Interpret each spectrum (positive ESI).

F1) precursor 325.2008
[71.086, 449][C5H11+]  [81.070, 137][C6H9+]  [95.086, 133][C7H11+]  [99.080, 378][C6H11O+]  [107.086, 249][C8H11+]  [111.080, 179][C7H11O+]  [125.096, 222][C8H13O+]  [141.091, 163][C8H13O2+]  [149.096, 167][C10H13O+]  [151.112, 1000][C10H15O+]  [163.112, 168][C11H15O+]  [167.107, 147][C10H15O2+]  [191.107, 743][C12H15O2+]  [209.117, 448][C12H17O3+]  [261.185, 468][C17H25O2+]  [271.169, 140][C18H23O2+]  [289.180, 729][C18H25O3+]  [307.190, 393][C18H27O4+].
Interpretation: Composition C18H29O5+; not identified further. RT 5.1 min.

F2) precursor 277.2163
[67.055, 237][C5H7+]  [69.070, 141][C5H9+]  [71.086, 164][C5H11+]  [79.054, 234][C6H7+]  [81.070, 296][C6H9+]  [93.070, 456][C7H9+]  [95.086, 237][C7H11+]  [99.080, 136][C6H11O+]  [107.086, 314][C8H11+]  [109.101, 140][C8H13+]  [121.101, 316]  [133.101, 146]  [135.117, 361]  [147.117, 145][C11H15+]  [149.133, 196][C11H17+]  [161.132, 145][C12H17+]  [259.206, 154][C18H27O+]  [277.216, 1000][C18H29O2+ precursor].
Interpretation: Composition C18H29O2+; not identified further. RT 5.1 min.

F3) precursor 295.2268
[67.055, 512][C5H7+]  [69.070, 629][C5H9+]  [79.054, 342][C6H7+]  [81.070, 687][C6H9+]  [93.070, 553][C7H9+]  [95.085, 743][C7H11+]  [107.086, 467][C8H11+]  [109.101, 392][C8H13+]  [111.080, 346][C7H11O+]  [119.086, 329][C9H11+]  [121.101, 501]  [125.096, 285][C8H13O+]  [135.117, 358]  [137.096, 504][C9H13O+]  [139.112, 308][C9H15O+]  [147.117, 302][C11H15+]  [277.216, 1000][C18H29O2+]  [295.227, 728][C18H31O3+ precursor].
Interpretation: Composition C18H31O3+; not identified further. RT 5.1 min.

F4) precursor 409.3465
[57.070, 83][C4H9+]  [69.070, 145][C5H9+]  [71.086, 88][C5H11+]  [81.070, 137][C6H9+]  [83.086, 143][C6H11+]  [95.086, 132][C7H11+]  [109.101, 132][C8H13+]  [145.101, 80][C11H13+]  [157.101, 87][C12H13+]  [159.117, 82][C12H15+]  [181.101, 87][C14H13+]  [209.132, 1000][C16H17+]  [211.148, 114][C16H19+]  [227.143, 741][C16H19O+]  [251.179, 248][C19H23+]  [269.190, 229][C19H25O+]  [391.337, 321][C29H43+]  [409.347, 982][C29H45O+ precursor].
Interpretation: Composition C29H45O+; not identified further. Class: Steroids and steroid derivatives. RT 5.1 min.

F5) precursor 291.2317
[67.055, 381][C5H7+]  [71.086, 512][C5H11+]  [79.054, 443][C6H7+]  [81.070, 824][C6H9+]  [93.070, 909][C7H9+]  [95.086, 638][C7H11+]  [99.080, 588][C6H11O+]  [105.070, 362][C8H9+]  [107.086, 683][C8H11+]  [119.086, 528][C9H11+]  [121.101, 627]  [133.101, 389]  [135.117, 571]  [147.117, 385][C11H15+]  [149.133, 397][C11H17+]  [161.060, 493]  [217.195, 405][C16H25+]  [291.232, 1000][C19H31O2+ precursor].
Interpretation: Composition C19H31O2+; not identified further. RT 5.1 min.

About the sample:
Source given for the study: environmental samples
Instrument: Q Exactive
Preparation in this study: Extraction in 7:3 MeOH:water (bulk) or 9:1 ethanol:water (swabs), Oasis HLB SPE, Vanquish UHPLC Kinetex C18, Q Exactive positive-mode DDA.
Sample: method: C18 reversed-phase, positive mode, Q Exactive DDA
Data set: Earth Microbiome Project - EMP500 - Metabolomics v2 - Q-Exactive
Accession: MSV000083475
